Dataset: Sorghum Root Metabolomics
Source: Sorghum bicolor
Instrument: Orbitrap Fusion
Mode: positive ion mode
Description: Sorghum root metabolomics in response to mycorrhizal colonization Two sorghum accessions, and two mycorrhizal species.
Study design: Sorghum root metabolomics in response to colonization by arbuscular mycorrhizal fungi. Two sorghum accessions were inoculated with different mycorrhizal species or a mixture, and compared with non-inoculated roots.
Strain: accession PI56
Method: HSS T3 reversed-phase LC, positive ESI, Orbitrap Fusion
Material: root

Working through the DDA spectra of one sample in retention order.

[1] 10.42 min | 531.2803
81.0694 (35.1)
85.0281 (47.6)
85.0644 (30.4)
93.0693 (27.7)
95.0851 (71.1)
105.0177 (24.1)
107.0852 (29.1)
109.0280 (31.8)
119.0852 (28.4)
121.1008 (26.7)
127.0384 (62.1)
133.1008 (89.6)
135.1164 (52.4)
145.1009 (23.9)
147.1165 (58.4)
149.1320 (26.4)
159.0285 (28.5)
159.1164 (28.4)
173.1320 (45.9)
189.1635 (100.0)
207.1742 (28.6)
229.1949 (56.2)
Composition C26H43O11+; not identified further.
Peaks:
81.0694 C6H9+
85.0281 C4H5O2+
85.0644 C5H9O+
93.0693 C7H9+
95.0851 C7H11+
105.0177 C3H5O4+
107.0852 C8H11+
109.0280 C6H5O2+
119.0852 C9H11+
121.1008 C9H13+
127.0384 C6H7O3+
133.1008 C10H13+
135.1164 C10H15+
145.1009 C11H13+
147.1165 C11H15+
149.1320 C11H17+
159.0285 C6H7O5+
159.1164 C12H15+
173.1320 C13H17+
189.1635 C14H21+
207.1742 C14H23O+
229.1949 C17H25+

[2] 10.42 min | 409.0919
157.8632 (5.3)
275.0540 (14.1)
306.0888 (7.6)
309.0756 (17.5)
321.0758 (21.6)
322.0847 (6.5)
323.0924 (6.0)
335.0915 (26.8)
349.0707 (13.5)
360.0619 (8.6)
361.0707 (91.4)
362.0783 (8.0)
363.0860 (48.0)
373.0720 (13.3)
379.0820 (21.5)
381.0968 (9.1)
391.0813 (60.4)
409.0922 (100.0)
Composition C22H17O8+; not identified further.
Peaks:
275.0540 C14H11O6+
309.0756 C18H13O5+
321.0758 C19H13O5+
361.0707 C21H13O6+
363.0860 C21H15O6+
381.0968 C21H17O7+
391.0813 C22H15O7+
409.0922 C22H17O8+ precursor

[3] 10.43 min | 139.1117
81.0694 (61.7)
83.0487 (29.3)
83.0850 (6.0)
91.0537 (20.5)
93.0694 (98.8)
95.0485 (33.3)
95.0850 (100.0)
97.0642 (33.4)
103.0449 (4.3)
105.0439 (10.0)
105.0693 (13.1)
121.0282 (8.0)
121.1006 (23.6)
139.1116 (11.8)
Composition C9H15O+; not identified further.
Peaks:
81.0694 C6H9+
83.0487 C5H7O+
83.0850 C6H11+
91.0537 C7H7+
93.0694 C7H9+
95.0485 C6H7O+
95.0850 C7H11+
97.0642 C6H9O+
105.0693 C8H9+
121.1006 C9H13+
139.1116 C9H15O+ precursor

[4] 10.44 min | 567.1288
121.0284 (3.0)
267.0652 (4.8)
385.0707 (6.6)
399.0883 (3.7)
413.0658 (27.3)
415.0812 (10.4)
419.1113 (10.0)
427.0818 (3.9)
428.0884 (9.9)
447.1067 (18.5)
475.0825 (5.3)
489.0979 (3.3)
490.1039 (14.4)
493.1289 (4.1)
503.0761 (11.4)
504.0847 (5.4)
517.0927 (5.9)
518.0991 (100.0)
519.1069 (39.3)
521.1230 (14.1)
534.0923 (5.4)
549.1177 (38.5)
C32H23O10+; most likely C32H22O10 as [M+H]+. No structure assigned.
Peaks:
267.0652 C16H11O4+
415.0812 C24H15O7+
419.1113 C24H19O7+
447.1067 C25H19O8+
490.1039 C30H18O7+•
518.0991 C31H18O8+•
519.1069 C31H19O8+
521.1230 C31H21O8+
549.1177 C32H21O9+

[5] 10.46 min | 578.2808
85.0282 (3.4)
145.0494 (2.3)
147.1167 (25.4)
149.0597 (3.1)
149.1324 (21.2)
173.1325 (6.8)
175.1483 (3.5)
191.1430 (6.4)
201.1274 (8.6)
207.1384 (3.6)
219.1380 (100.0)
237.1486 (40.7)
C26H44NO13+; most likely C26H40O13 as [M+NH4]+. No structure assigned.
Peaks:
147.1167 C11H15+
149.1324 C11H17+
173.1325 C13H17+
191.1430 C13H19O+
201.1274 C14H17O+
219.1380 C14H19O2+
237.1486 C14H21O3+

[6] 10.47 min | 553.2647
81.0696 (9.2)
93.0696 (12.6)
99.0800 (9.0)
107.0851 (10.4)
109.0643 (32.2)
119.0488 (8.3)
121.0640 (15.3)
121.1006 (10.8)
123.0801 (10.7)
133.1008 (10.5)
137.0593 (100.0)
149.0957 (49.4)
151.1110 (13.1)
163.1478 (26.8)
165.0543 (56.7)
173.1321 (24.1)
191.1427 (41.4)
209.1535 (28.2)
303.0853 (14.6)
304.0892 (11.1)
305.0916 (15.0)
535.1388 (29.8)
Composition C28H41O11+; not identified further.
Peaks:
81.0696 C6H9+
93.0696 C7H9+
99.0800 C6H11O+
107.0851 C8H11+
109.0643 C7H9O+
119.0488 C8H7O+
121.0640 C8H9O+
121.1006 C9H13+
123.0801 C8H11O+
133.1008 C10H13+
137.0593 C8H9O2+
149.0957 C10H13O+
151.1110 C10H15O+
163.1478 C12H19+
165.0543 C9H9O3+
173.1321 C13H17+
191.1427 C13H19O+
209.1535 C13H21O2+
303.0853 C16H15O6+

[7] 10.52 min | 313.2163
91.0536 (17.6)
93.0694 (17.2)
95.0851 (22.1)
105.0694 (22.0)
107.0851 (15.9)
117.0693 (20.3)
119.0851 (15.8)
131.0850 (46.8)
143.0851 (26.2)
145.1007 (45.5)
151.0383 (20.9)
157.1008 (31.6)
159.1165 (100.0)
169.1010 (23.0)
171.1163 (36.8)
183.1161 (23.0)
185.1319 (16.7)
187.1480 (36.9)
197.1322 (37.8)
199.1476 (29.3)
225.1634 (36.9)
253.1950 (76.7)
Composition C21H29O2+; not identified further.
Peaks:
91.0536 C7H7+
93.0694 C7H9+
95.0851 C7H11+
105.0694 C8H9+
107.0851 C8H11+
117.0693 C9H9+
119.0851 C9H11+
131.0850 C10H11+
143.0851 C11H11+
145.1007 C11H13+
157.1008 C12H13+
159.1165 C12H15+
169.1010 C13H13+
171.1163 C13H15+
183.1161 C14H15+
185.1319 C14H17+
187.1480 C14H19+
197.1322 C15H17+
199.1476 C15H19+
225.1634 C17H21+
253.1950 C19H25+

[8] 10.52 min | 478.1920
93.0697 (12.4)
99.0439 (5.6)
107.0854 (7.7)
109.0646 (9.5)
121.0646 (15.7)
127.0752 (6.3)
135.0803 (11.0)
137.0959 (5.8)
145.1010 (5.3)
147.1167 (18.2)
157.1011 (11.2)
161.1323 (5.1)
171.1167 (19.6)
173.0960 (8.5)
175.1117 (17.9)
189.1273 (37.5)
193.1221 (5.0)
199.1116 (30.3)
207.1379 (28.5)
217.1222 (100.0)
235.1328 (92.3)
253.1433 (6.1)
Ion formula probably C20H32NO12+.
Peaks:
93.0697 C7H9+
99.0439 C5H7O2+
107.0854 C8H11+
109.0646 C7H9O+
121.0646 C8H9O+
127.0752 C7H11O2+
135.0803 C9H11O+
137.0959 C9H13O+
145.1010 C11H13+
147.1167 C11H15+
157.1011 C12H13+
161.1323 C12H17+
171.1167 C13H15+
173.0960 C12H13O+
175.1117 C12H15O+
189.1273 C13H17O+
193.1221 C12H17O2+
199.1116 C14H15O+
207.1379 C13H19O2+
217.1222 C14H17O2+
235.1328 C14H19O3+
253.1433 C14H21O4+

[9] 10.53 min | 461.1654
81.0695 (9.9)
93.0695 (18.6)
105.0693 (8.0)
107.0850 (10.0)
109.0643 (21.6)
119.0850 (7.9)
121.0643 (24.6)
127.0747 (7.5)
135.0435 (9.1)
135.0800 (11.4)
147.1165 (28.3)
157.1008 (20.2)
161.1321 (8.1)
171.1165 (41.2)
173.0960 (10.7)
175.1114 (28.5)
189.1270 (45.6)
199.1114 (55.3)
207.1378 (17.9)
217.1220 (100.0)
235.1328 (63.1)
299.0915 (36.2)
Ion formula probably C20H29O12+. Another ion of the same compound would help confirm this.
Peaks:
81.0695 C6H9+
93.0695 C7H9+
105.0693 C8H9+
107.0850 C8H11+
109.0643 C7H9O+
119.0850 C9H11+
121.0643 C8H9O+
127.0747 C7H11O2+
135.0435 C8H7O2+
135.0800 C9H11O+
147.1165 C11H15+
157.1008 C12H13+
161.1321 C12H17+
171.1165 C13H15+
173.0960 C12H13O+
175.1114 C12H15O+
189.1270 C13H17O+
199.1114 C14H15O+
207.1378 C13H19O2+
217.1220 C14H17O2+
235.1328 C14H19O3+
299.0915 C17H15O5+

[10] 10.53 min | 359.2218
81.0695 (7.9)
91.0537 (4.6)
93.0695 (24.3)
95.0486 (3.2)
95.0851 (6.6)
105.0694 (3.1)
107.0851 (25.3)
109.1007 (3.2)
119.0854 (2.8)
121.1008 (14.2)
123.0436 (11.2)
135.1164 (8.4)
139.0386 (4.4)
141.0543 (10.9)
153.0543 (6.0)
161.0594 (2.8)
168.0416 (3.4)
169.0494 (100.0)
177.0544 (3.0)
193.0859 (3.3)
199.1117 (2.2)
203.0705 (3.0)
Composition C22H31O4+; not identified further.
Peaks:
81.0695 C6H9+
91.0537 C7H7+
93.0695 C7H9+
95.0851 C7H11+
107.0851 C8H11+
121.1008 C9H13+
123.0436 C7H7O2+
135.1164 C10H15+
139.0386 C7H7O3+
141.0543 C7H9O3+
153.0543 C8H9O3+
169.0494 C8H9O4+

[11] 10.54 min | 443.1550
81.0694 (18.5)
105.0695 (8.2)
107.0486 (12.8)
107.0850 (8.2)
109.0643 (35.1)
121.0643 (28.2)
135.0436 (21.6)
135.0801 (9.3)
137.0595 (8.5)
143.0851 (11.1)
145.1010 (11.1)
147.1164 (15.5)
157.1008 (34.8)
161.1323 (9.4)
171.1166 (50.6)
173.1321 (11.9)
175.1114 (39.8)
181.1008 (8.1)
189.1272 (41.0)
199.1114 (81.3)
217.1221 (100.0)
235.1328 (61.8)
Formula C20H26O11 ([M+H]+), rings plus double bonds: 8. No structure assigned.
Peaks:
81.0694 C6H9+
105.0695 C8H9+
107.0486 C7H7O+
107.0850 C8H11+
109.0643 C7H9O+
121.0643 C8H9O+
135.0436 C8H7O2+
135.0801 C9H11O+
137.0595 C8H9O2+
143.0851 C11H11+
145.1010 C11H13+
147.1164 C11H15+
157.1008 C12H13+
161.1323 C12H17+
171.1166 C13H15+
173.1321 C13H17+
175.1114 C12H15O+
181.1008 C14H13+
189.1272 C13H17O+
199.1114 C14H15O+
217.1221 C14H17O2+
235.1328 C14H19O3+

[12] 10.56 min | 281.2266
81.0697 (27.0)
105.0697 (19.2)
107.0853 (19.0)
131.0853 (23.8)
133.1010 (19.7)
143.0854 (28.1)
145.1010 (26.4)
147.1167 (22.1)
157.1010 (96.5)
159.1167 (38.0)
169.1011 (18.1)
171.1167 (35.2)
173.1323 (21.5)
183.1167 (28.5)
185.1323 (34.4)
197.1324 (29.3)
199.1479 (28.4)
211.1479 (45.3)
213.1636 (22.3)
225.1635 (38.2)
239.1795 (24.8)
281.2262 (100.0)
Composition C21H29+; not identified further.
Peaks:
81.0697 C6H9+
105.0697 C8H9+
107.0853 C8H11+
131.0853 C10H11+
133.1010 C10H13+
143.0854 C11H11+
145.1010 C11H13+
147.1167 C11H15+
157.1010 C12H13+
159.1167 C12H15+
169.1011 C13H13+
171.1167 C13H15+
173.1323 C13H17+
183.1167 C14H15+
185.1323 C14H17+
197.1324 C15H17+
199.1479 C15H19+
211.1479 C16H19+
213.1636 C16H21+
225.1635 C17H21+
239.1795 C18H23+
281.2262 C21H29+ precursor

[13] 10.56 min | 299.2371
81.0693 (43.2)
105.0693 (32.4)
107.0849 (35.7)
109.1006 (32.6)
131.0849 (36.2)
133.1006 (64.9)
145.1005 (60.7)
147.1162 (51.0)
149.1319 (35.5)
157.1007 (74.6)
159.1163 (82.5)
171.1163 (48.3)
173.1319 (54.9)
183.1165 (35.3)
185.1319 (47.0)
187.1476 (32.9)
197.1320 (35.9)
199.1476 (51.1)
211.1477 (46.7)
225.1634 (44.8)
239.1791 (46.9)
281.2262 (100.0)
Composition C21H31O+; not identified further.
Peaks:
81.0693 C6H9+
105.0693 C8H9+
107.0849 C8H11+
109.1006 C8H13+
131.0849 C10H11+
133.1006 C10H13+
145.1005 C11H13+
147.1162 C11H15+
149.1319 C11H17+
157.1007 C12H13+
159.1163 C12H15+
171.1163 C13H15+
173.1319 C13H17+
183.1165 C14H15+
185.1319 C14H17+
187.1476 C14H19+
197.1320 C15H17+
199.1476 C15H19+
211.1477 C16H19+
225.1634 C17H21+
239.1791 C18H23+
281.2262 C21H29+

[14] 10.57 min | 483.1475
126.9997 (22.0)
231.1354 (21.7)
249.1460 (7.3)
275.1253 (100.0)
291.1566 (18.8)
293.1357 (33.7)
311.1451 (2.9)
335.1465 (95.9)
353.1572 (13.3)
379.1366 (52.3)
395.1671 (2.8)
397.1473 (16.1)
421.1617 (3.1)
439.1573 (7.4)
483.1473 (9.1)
C20H28NaO12+; most likely C20H28O12 as [M+Na]+. No structure assigned.
Peaks:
126.9997 C3H4NaO4+
231.1354 C13H20NaO2+
249.1460 C13H22NaO3+
275.1253 C14H20NaO4+
291.1566 C15H24NaO4+
293.1357 C14H22NaO5+
335.1465 C16H24NaO6+
379.1366 C19H23O8+
397.1473 C19H25O9+
439.1573 C19H28NaO10+
483.1473 C20H28NaO12+ precursor

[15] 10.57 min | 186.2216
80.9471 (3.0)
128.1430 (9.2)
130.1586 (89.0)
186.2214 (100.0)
Composition C12H28N+; not identified further.
Peaks:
128.1430 C8H18N+
130.1586 C8H20N+
186.2214 C12H28N+ precursor

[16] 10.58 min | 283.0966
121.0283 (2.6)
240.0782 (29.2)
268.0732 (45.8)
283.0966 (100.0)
C17H15O4+; most likely C17H14O4 as [M+H]+. No structure assigned.
Peaks:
121.0283 C7H5O2+
240.0782 C15H12O3+•
268.0732 C16H12O4+•
283.0966 C17H15O4+ precursor

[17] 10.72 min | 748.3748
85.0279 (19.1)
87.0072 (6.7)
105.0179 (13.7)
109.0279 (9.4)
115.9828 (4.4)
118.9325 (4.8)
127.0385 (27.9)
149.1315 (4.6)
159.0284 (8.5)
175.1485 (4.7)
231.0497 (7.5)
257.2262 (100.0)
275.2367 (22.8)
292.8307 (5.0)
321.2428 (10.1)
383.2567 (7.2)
C35H58NO16+; most likely C35H54O16 as [M+NH4]+. No structure assigned.
Peaks:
85.0279 C4H5O2+
87.0072 C3H3O3+
105.0179 C3H5O4+
109.0279 C6H5O2+
127.0385 C6H7O3+
149.1315 C11H17+
159.0284 C6H7O5+
175.1485 C13H19+
231.0497 C9H11O7+
257.2262 C19H29+
275.2367 C19H31O+
383.2567 C25H35O3+

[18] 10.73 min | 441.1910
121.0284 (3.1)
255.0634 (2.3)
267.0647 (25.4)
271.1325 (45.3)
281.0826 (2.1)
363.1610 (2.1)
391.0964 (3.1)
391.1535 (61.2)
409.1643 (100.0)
C25H29O7+; most likely C25H28O7 as [M+H]+. No structure assigned.
Peaks:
267.0647 C16H11O4+
271.1325 C17H19O3+
391.1535 C24H23O5+
409.1643 C24H25O6+

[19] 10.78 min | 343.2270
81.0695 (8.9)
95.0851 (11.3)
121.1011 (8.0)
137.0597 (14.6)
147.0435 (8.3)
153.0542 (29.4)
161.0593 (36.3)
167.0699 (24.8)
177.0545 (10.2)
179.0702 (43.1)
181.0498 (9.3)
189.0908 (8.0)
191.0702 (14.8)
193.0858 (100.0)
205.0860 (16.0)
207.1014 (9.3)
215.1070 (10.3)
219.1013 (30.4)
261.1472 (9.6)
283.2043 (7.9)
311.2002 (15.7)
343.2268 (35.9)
Composition C22H31O3+; not identified further.
Peaks:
81.0695 C6H9+
95.0851 C7H11+
121.1011 C9H13+
137.0597 C8H9O2+
147.0435 C9H7O2+
153.0542 C8H9O3+
161.0593 C10H9O2+
167.0699 C9H11O3+
177.0545 C10H9O3+
179.0702 C10H11O3+
189.0908 C12H13O2+
191.0702 C11H11O3+
193.0858 C11H13O3+
205.0860 C12H13O3+
207.1014 C12H15O3+
215.1070 C14H15O2+
219.1013 C13H15O3+
261.1472 C16H21O3+
283.2043 C20H27O+
311.2002 C21H27O2+
343.2268 C22H31O3+ precursor
Ranked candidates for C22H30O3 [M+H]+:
9% Trichothecrotocin J, COc1cc2c(cc1O)C=CC(C)(CCC=C(C)CCC=C(C)C)O2
5% 20-Methoxypuupehenone, COC1=CC2=CC3C(C)(CCC4C(C)(C)CCCC43C)OC2=CC1=O
3% COC1=CC(=O)C2=C(CC3C2(C)CCC2C(C)(C)CCCC23C)C1=O
83% none of these

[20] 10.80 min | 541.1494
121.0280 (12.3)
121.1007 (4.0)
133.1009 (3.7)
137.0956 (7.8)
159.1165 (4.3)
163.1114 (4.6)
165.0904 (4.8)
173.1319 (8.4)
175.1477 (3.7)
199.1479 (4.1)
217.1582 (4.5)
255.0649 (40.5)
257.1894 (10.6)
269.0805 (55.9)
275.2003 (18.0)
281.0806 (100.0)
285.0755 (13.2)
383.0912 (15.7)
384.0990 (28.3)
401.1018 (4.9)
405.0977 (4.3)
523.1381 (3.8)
Ion formula probably C31H25O9+.
Peaks:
121.0280 C7H5O2+
137.0956 C9H13O+
159.1165 C12H15+
163.1114 C11H15O+
165.0904 C10H13O2+
255.0649 C15H11O4+
269.0805 C16H13O4+
281.0806 C17H13O4+
285.0755 C16H13O5+
383.0912 C24H15O5+
384.0990 C24H16O5+•
401.1018 C24H17O6+

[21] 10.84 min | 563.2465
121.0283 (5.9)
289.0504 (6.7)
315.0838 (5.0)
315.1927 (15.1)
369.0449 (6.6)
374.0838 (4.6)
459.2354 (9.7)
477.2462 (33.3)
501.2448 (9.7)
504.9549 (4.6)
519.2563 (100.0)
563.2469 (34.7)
C27H40NaO11+; most likely C27H40O11 as [M+Na]+. No structure assigned.
Peaks:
121.0283 C7H5O2+
315.0838 C15H16NaO6+
315.1927 C18H28NaO3+
477.2462 C26H37O8+
501.2448 C26H38NaO8+
519.2563 C26H40NaO9+
563.2469 C27H40NaO11+ precursor

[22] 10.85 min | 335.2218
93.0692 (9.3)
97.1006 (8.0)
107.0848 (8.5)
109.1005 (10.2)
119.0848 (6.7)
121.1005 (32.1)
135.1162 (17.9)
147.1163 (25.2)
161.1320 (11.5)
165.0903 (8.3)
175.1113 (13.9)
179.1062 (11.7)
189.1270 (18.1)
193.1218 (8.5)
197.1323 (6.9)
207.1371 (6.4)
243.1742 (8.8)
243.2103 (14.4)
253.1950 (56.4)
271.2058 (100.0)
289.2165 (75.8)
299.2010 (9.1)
C20H31O4+; most likely C20H30O4 as [M+H]+. No structure assigned.
Peaks:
93.0692 C7H9+
97.1006 C7H13+
107.0848 C8H11+
109.1005 C8H13+
119.0848 C9H11+
121.1005 C9H13+
135.1162 C10H15+
147.1163 C11H15+
161.1320 C12H17+
165.0903 C10H13O2+
175.1113 C12H15O+
179.1062 C11H15O2+
189.1270 C13H17O+
193.1218 C12H17O2+
207.1371 C13H19O2+
243.1742 C17H23O+
243.2103 C18H27+
253.1950 C19H25+
271.2058 C19H27O+
Ranked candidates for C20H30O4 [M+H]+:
11% C=CC1(C)CC(O)C2(CCC3C(C)(C(=O)O)CCCC3(C)C2=O)C1
5% 8alpha-8-Hydroxy-12-oxo-13-abieten-18-oic acid, CC(C)C1=CC2(O)CCC3C(C)(C(=O)O)CCCC3(C)C2CC1=O
4% CC1C(=O)C23CCC4C(C)(C(=O)O)CCCC4(C)C2(O)CCC1C3
80% none of these

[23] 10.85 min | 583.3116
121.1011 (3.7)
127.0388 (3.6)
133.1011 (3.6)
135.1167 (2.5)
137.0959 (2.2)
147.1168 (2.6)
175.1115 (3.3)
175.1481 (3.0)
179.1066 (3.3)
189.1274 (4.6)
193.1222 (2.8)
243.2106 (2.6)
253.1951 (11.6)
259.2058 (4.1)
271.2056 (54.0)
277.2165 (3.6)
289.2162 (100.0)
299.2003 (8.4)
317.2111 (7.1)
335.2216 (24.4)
Composition C30H47O11+; not identified further.
Peaks:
189.1274 C13H17O+
253.1951 C19H25+
259.2058 C18H27O+
271.2056 C19H27O+
289.2162 C19H29O2+
299.2003 C20H27O2+
317.2111 C20H29O3+
335.2216 C20H31O4+

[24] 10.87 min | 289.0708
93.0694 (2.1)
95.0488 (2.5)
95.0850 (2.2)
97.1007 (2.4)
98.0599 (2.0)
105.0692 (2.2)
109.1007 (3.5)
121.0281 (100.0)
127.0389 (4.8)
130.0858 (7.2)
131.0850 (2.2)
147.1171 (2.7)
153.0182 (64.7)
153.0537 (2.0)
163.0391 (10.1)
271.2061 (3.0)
C15H13O6+; most likely C15H12O6 as [M+H]+. No structure assigned.
Peaks:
121.0281 C7H5O2+
127.0389 C6H7O3+
153.0182 C7H5O4+
163.0391 C9H7O3+
Ranked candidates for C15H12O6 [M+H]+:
13% 2,4,4',6-tetrahydroxydibenzoylmethane, O=C(CC(=O)c1c(O)cc(O)cc1O)c1ccc(O)cc1
13% O=C1C=C(O)C2=C(O)CC(O)(c3ccc(O)cc3)OC2=C1
74% none of these

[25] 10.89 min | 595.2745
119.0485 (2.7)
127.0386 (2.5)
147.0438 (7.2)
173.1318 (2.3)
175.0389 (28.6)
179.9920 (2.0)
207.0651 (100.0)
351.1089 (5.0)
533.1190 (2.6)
Composition C30H43O12+; not identified further.
Peaks:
147.0438 C9H7O2+
175.0389 C10H7O3+
207.0651 C11H11O4+
